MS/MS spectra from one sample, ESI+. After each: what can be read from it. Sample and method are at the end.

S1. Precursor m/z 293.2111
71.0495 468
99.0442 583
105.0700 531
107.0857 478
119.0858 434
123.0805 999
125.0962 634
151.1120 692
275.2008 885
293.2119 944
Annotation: The ion is C18H29O3+. Class: Fatty Acyls. Observed at 192 s.
Assigned peaks: 293.2119 precursor | 275.2008 C18H27O2+ (loss of H2O) | 151.1120 C10H15O+ | 125.0962 C8H13O+ | 123.0805 C8H11O+ | 119.0858 C9H11+ | 107.0857 C8H11+ | 105.0700 C8H9+ | 99.0442 C5H7O2+ | 71.0495 C4H7O+

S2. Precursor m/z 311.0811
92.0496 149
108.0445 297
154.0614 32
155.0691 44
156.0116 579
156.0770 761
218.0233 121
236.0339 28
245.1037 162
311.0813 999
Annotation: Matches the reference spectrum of Sulfadimethoxine. Formula C12H14N4O4S, ion [M+H]+, structure COc1cc(NS(=O)(=O)c2ccc(N)cc2)nc(OC)n1. Observed at 193 s.
Assigned peaks: 311.0813 precursor | 245.1037 C12H13N4O2+ (loss of H2O2S) | 218.0233 C6H8N3O4S+ (loss of C6H7N) | 156.0770 C6H10N3O2+ | 156.0116 C6H6NO2S+ | 154.0614 C6H8N3O2+ | 108.0445 C6H6NO+ | 92.0496 C6H6N+

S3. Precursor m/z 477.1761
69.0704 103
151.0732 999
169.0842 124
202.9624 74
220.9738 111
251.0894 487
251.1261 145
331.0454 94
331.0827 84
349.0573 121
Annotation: No annotation. Observed at 201 s.

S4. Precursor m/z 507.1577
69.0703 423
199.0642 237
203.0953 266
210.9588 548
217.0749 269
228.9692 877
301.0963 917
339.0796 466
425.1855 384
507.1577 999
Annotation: No confident match or formula. Observed at 206 s.

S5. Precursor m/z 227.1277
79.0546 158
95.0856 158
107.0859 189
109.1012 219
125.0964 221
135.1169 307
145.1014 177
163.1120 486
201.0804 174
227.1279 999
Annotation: The ion is C12H19O4+. Observed at 207 s.
Assigned peaks: 227.1279 precursor | 163.1120 C11H15O+ (loss of CH2O2 + H2O) | 145.1014 C11H13+ (loss of CH6O4) | 135.1169 C10H15+ (loss of C2H4O4) | 125.0964 C8H13O+ | 109.1012 C8H13+ | 107.0859 C8H11+ | 95.0856 C7H11+ | 79.0546 C6H7+

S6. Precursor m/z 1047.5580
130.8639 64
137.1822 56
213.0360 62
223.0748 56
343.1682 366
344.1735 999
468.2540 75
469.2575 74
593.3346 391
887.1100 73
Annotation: Unassigned. Observed at 209 s.

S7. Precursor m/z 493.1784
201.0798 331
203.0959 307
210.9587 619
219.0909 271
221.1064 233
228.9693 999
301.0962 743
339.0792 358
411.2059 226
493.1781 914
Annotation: No annotation. Observed at 210 s.

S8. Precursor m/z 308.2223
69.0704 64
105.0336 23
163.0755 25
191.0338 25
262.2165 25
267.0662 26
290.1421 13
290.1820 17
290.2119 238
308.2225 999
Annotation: The ion is C18H30NO3+. Observed at 213 s.
Candidates for C18H29NO3 [M+H]+, with the chance of each: O=C(O)CC1(CN2CC3(CCCCC3)CC2=O)CCCCC1 10% | CCCCCCCCCNC(Cc1ccc(O)cc1)C(=O)O 5% | CCCCCCCC(C)NC(Cc1ccc(O)cc1)C(=O)O 4% | not listed 81%
Assigned peaks: 308.2225 precursor | 290.2119 C18H28NO2+ (loss of H2O) | 262.2165 C17H28NO+ (loss of CH2O2) | 163.0755 C10H11O2+ | 105.0336 C7H5O+ | 69.0704 C5H9+

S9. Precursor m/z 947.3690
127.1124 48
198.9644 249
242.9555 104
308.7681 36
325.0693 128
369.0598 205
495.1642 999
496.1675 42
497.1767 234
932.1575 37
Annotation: Unknown. Observed at 214 s.

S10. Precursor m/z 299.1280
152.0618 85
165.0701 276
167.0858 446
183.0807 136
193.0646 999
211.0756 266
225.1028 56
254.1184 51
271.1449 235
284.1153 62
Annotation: Not annotated. Observed at 215 s.

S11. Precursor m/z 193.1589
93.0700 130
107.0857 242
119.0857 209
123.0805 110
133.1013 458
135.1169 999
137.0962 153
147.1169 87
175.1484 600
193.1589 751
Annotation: Ion C13H21O+, likely [M+H]+ of C13H20O; structure open. Observed at 215 s.
Candidates for C13H20O [M+H]+, with the chance of each: Ionone, CC(=O)C=CC1C(C)=CCCC1(C)C 10% | 1-(3-methyl-6-prop-1-en-2-ylcyclohex-2-en-1-yl)propan-2-one, C=C(C)C1CCC(C)=CC1CC(C)=O 5% | pseudoionone, CC(=O)C=CC=C(C)CCC=C(C)C 4% | not listed 81%
Assigned peaks: 193.1589 precursor | 175.1484 C13H19+ (loss of H2O) | 147.1169 C11H15+ (loss of C2H6O) | 137.0962 C9H13O+ (loss of C4H8) | 135.1169 C10H15+ (loss of C3H6O) | 133.1013 C10H13+ (loss of C3H8O) | 123.0805 C8H11O+ (loss of C5H10) | 119.0857 C9H11+ (loss of C4H10O) | 107.0857 C8H11+ (loss of C5H10O) | 93.0700 C7H9+

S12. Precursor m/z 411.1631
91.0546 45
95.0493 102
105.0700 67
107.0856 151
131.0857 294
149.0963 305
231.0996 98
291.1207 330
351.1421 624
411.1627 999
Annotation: Ion C18H28NaO9+, likely [M+Na]+ of C18H28O9; structure open. Observed at 216 s.
Assigned peaks: 411.1627 precursor | 351.1421 C16H24NaO7+ (loss of C2H4O2) | 291.1207 C14H20NaO5+ | 231.0996 C12H16NaO3+ | 149.0963 C10H13O+ | 131.0857 C10H11+ | 107.0856 C8H11+ | 105.0700 C8H9+ | 95.0493 C6H7O+ | 91.0546 C7H7+

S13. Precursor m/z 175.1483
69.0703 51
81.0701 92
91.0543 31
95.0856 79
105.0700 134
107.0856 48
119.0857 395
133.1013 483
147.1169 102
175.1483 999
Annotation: The ion is C13H19+. Observed at 216 s.
Assigned peaks: 175.1483 precursor | 147.1169 C11H15+ (loss of C2H4) | 133.1013 C10H13+ (loss of C3H6) | 119.0857 C9H11+ (loss of C4H8) | 107.0856 C8H11+ (loss of C5H8) | 105.0700 C8H9+ (loss of C5H10) | 95.0856 C7H11+ (loss of C6H8) | 91.0543 C7H7+ (loss of C6H12) | 81.0701 C6H9+ (loss of C7H10) | 69.0703 C5H9+

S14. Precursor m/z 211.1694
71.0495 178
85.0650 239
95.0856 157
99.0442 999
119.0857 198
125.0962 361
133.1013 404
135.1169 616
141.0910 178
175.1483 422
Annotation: Ion C13H23O2+, likely [M+H]+ of C13H22O2; structure open. Observed at 217 s.
Assigned peaks: 175.1483 C13H19+ (loss of 2 H2O) | 141.0910 C8H13O2+ (loss of C5H10) | 135.1169 C10H15+ (loss of C3H8O2) | 133.1013 C10H13+ (loss of C3H10O2) | 125.0962 C8H13O+ (loss of C5H10O) | 99.0442 C5H7O2+ | 95.0856 C7H11+ | 85.0650 C5H9O+ | 71.0495 C4H7O+

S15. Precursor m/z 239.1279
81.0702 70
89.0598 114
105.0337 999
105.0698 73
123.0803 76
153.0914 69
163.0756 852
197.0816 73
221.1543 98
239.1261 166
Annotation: Ion C13H19O4+, likely [M+H]+ of C13H18O4; structure open. Observed at 219 s.
Assigned peaks: 239.1261 precursor | 197.0816 C10H13O4+ (loss of C3H6) | 163.0756 C10H11O2+ (loss of C3H8O2) | 153.0914 C9H13O2+ (loss of C4H6O2) | 123.0803 C8H11O+ | 105.0698 C8H9+ | 105.0337 C7H5O+ | 89.0598 C4H9O2+ | 81.0702 C6H9+

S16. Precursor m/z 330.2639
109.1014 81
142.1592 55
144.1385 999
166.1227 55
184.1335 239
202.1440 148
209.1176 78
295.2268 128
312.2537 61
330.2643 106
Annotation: Ion formula probably C18H36NO4+. Observed at 219 s.
Assigned peaks: 330.2643 precursor | 312.2537 C18H34NO3+ (loss of H2O) | 295.2268 C18H31O3+ (loss of H2O + NH3) | 202.1440 C10H20NO3+ | 184.1335 C10H18NO2+ | 166.1227 C10H16NO+ | 144.1385 C8H18NO+ | 142.1592 C9H20N+ | 109.1014 C8H13+

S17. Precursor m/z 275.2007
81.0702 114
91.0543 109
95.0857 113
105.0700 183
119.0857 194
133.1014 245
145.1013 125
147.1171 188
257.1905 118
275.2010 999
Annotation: The ion is C18H27O2+. Observed at 221 s.
Assigned peaks: 275.2010 precursor | 257.1905 C18H25O+ (loss of H2O) | 147.1171 C11H15+ | 145.1013 C11H13+ | 133.1014 C10H13+ | 119.0857 C9H11+ | 105.0700 C8H9+ | 95.0857 C7H11+ | 91.0543 C7H7+ | 81.0702 C6H9+

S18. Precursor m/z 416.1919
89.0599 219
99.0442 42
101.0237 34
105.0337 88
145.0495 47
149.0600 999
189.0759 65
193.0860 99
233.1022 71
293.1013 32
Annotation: Ion C19H30NO9+, likely [M+NH4]+ of C19H26O9; structure open. Observed at 221 s.
Candidates for C19H26O9 [M+NH4]+, with the chance of each: O=C(CCC(=O)OCCOCCOC(=O)c1ccccc1)OCCOCCO (in silico) 21% | not listed 79%
Assigned peaks: 233.1022 C10H17O6+ | 193.0860 C11H13O3+ | 189.0759 C8H13O5+ | 149.0600 C9H9O2+ | 145.0495 C6H9O4+ | 105.0337 C7H5O+ | 99.0442 C5H7O2+ | 89.0599 C4H9O2+

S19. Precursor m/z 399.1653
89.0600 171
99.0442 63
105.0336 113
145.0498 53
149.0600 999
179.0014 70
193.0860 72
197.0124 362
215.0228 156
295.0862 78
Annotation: Ion C19H27O9+, likely [M+H]+ of C19H26O9; structure open. Observed at 222 s.
Candidates for C19H26O9 [M+H]+, with the chance of each: O=C(CCC(=O)OCCOCCOC(=O)c1ccccc1)OCCOCCO (in silico) 13% | O=C(O)CCC(=O)OCCOCCOCCOCCOC(=O)c1ccccc1 (in silico) 3% | not listed 84%
Assigned peaks: 193.0860 C11H13O3+ | 149.0600 C9H9O2+ | 145.0498 C6H9O4+ | 105.0336 C7H5O+ | 99.0442 C5H7O2+ | 89.0600 C4H9O2+

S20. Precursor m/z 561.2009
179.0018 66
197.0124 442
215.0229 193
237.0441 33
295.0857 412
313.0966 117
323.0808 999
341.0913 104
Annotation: Unassigned. Observed at 223 s.

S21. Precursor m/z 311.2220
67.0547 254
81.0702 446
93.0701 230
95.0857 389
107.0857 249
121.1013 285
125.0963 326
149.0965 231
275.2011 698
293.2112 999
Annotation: The ion is C18H31O4+. Observed at 225 s.
Assigned peaks: 293.2112 C18H29O3+ (loss of H2O) | 275.2011 C18H27O2+ (loss of 2 H2O) | 149.0965 C10H13O+ | 125.0963 C8H13O+ | 121.1013 C9H13+ | 107.0857 C8H11+ | 95.0857 C7H11+ | 93.0701 C7H9+ | 81.0702 C6H9+ | 67.0547 C5H7+

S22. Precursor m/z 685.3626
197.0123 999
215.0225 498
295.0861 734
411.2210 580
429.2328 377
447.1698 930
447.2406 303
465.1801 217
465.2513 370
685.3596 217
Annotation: No confident match or formula. Observed at 226 s.

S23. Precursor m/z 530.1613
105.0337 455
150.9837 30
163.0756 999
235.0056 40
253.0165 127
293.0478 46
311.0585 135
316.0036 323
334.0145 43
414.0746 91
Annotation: No confident match or formula. Observed at 228 s.

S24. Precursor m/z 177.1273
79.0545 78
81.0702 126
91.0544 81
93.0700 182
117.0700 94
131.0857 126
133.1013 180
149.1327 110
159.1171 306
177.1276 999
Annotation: The ion is C12H17O+. Observed at 230 s.
Assigned peaks: 177.1276 precursor | 159.1171 C12H15+ (loss of H2O) | 149.1327 C11H17+ (loss of CO) | 133.1013 C10H13+ (loss of C2H4O) | 131.0857 C10H11+ (loss of C2H6O) | 117.0700 C9H9+ (loss of C3H8O) | 93.0700 C7H9+ (loss of C5H8O) | 91.0544 C7H7+ (loss of C5H10O) | 81.0702 C6H9+ (loss of C6H8O) | 79.0545 C6H7+ (loss of C6H10O)

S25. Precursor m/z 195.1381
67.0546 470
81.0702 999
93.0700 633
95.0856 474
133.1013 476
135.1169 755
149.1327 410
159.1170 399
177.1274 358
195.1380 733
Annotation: The ion is C12H19O2+. Observed at 231 s.
Assigned peaks: 195.1380 precursor | 177.1274 C12H17O+ (loss of H2O) | 159.1170 C12H15+ (loss of 2 H2O) | 149.1327 C11H17+ (loss of CH2O2) | 135.1169 C10H15+ (loss of C2H4O2) | 133.1013 C10H13+ (loss of C2H6O2) | 95.0856 C7H11+ | 93.0700 C7H9+ | 81.0702 C6H9+ | 67.0546 C5H7+

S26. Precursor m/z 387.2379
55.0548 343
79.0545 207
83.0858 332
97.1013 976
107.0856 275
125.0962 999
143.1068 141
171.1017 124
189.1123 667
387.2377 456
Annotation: The ion is C20H35O7+. Observed at 232 s.
Assigned peaks: 387.2377 precursor | 189.1123 C9H17O4+ | 171.1017 C9H15O3+ | 143.1068 C8H15O2+ | 125.0962 C8H13O+ | 107.0856 C8H11+ | 97.1013 C7H13+ | 83.0858 C6H11+ | 79.0545 C6H7+ | 55.0548 C4H7+

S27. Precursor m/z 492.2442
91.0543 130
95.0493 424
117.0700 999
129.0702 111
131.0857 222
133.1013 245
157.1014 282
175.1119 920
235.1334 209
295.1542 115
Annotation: Ion C22H38NO11+, likely [M+NH4]+ of C22H34O11; structure open. Observed at 233 s.
Assigned peaks: 295.1542 C16H23O5+ | 235.1334 C14H19O3+ | 175.1119 C12H15O+ | 157.1014 C12H13+ | 133.1013 C10H13+ | 131.0857 C10H11+ | 129.0702 C10H9+ | 117.0700 C9H9+ | 95.0493 C6H7O+ | 91.0543 C7H7+

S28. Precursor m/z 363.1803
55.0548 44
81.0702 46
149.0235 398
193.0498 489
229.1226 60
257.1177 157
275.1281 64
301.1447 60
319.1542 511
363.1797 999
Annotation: The ion is C20H27O6+. Observed at 236 s.
Assigned peaks: 363.1797 precursor | 319.1542 C18H23O5+ (loss of C2H4O) | 301.1447 C18H21O4+ (loss of C2H6O2) | 275.1281 C16H19O4+ (loss of C4H8O2) | 257.1177 C16H17O3+ | 229.1226 C15H17O2+ | 193.0498 C10H9O4+ | 149.0235 C8H5O3+ | 81.0702 C6H9+ | 55.0548 C4H7+

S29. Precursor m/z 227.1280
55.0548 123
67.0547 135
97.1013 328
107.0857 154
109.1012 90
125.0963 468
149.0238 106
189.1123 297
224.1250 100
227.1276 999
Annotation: The ion is C12H19O4+. Observed at 237 s.
Assigned peaks: 227.1276 precursor | 189.1123 C9H17O4+ (loss of C3H2) | 125.0963 C8H13O+ | 109.1012 C8H13+ | 107.0857 C8H11+ | 97.1013 C7H13+ | 67.0547 C5H7+ | 55.0548 C4H7+

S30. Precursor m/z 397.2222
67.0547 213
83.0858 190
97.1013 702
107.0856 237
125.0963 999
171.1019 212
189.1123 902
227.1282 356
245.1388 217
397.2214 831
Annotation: The ion is C21H33O7+. Another ion of the same compound would help confirm this. Observed at 240 s.
Assigned peaks: 397.2214 precursor | 245.1388 C12H21O5+ | 227.1282 C12H19O4+ | 189.1123 C9H17O4+ | 171.1019 C9H15O3+ | 125.0963 C8H13O+ | 107.0856 C8H11+ | 97.1013 C7H13+ | 83.0858 C6H11+ | 67.0547 C5H7+

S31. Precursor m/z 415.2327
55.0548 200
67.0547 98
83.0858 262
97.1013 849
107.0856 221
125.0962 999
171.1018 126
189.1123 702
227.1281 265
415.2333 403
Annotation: The ion is C21H35O8+. Observed at 240 s.
Assigned peaks: 415.2333 precursor | 227.1281 C12H19O4+ | 189.1123 C9H17O4+ | 171.1018 C9H15O3+ | 125.0962 C8H13O+ | 107.0856 C8H11+ | 97.1013 C7H13+ | 83.0858 C6H11+ | 67.0547 C5H7+ | 55.0548 C4H7+

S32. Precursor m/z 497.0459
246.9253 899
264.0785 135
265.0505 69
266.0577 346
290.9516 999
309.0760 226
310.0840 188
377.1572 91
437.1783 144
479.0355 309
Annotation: Unassigned. Observed at 242 s.

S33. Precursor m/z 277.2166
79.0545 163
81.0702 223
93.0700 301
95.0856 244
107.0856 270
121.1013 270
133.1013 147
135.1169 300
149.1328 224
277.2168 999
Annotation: The ion is C18H29O2+. Possibly formed in the source. Observed at 243 s.
Assigned peaks: 277.2168 precursor | 149.1328 C11H17+ | 135.1169 C10H15+ | 133.1013 C10H13+ | 121.1013 C9H13+ | 107.0856 C8H11+ | 95.0856 C7H11+ | 93.0700 C7H9+ | 81.0702 C6H9+ | 79.0545 C6H7+

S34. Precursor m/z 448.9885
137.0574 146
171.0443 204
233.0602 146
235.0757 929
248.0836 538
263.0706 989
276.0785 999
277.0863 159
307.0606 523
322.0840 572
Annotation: Not annotated. Observed at 243 s.

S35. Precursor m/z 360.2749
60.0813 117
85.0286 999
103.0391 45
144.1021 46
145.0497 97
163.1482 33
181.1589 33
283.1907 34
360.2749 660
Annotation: Fragments are those of a acylcarnitine. Mass fits CAR 12:0;O, C19H37NO5, as [M+H]+. Observed at 244 s.
Assigned peaks: 360.2749 precursor | 145.0497 C6H9O4+ | 144.1021 C7H14NO2+ | 103.0391 C4H7O3+ | 85.0286 C4H5O2+ | 60.0813 C3H10N+

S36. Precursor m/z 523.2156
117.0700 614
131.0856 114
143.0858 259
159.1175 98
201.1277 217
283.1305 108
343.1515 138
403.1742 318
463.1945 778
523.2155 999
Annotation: Ion C24H36NaO11+, likely [M+Na]+ of C24H36O11; structure open. Observed at 244 s.
Assigned peaks: 523.2155 precursor | 463.1945 C22H32NaO9+ (loss of C2H4O2) | 403.1742 C20H28NaO7+ | 343.1515 C18H24NaO5+ | 283.1305 C16H20NaO3+ | 201.1277 C14H17O+ | 159.1175 C12H15+ | 143.0858 C11H11+ | 131.0856 C10H11+ | 117.0700 C9H9+

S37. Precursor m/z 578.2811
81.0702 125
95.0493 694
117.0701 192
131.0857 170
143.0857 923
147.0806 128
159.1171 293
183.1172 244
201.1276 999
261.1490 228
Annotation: Ion C26H44NO13+, likely [M+NH4]+ of C26H40O13; structure open. Observed at 247 s.
Assigned peaks: 261.1490 C16H21O3+ | 201.1276 C14H17O+ | 183.1172 C14H15+ | 159.1171 C12H15+ | 147.0806 C10H11O+ | 143.0857 C11H11+ | 131.0857 C10H11+ | 117.0701 C9H9+ | 95.0493 C6H7O+ | 81.0702 C6H9+

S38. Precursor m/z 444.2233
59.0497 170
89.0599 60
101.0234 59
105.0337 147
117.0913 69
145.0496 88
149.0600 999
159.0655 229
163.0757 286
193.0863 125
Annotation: Ion C21H34NO9+, likely [M+NH4]+ of C21H30O9; structure open. Class: Benzene and substituted derivatives. Observed at 248 s.
Assigned peaks: 193.0863 C11H13O3+ | 163.0757 C10H11O2+ | 159.0655 C7H11O4+ | 149.0600 C9H9O2+ | 145.0496 C6H9O4+ | 117.0913 C6H13O2+ | 105.0337 C7H5O+ | 101.0234 C4H5O3+ | 89.0599 C4H9O2+ | 59.0497 C3H7O+

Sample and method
Species: Homo sapiens
Acquired on: Q Exactive
Run details: material: feces swab; method: C18 reverse phase, positive ESI, Q Exactive; clinical group: Staphylococcus aureus device infection; treatment: bacteriophage therapy with antibiotics; time: day 6; extract: ethanol-water (9:1)
Title: Bacteriophage
Accession: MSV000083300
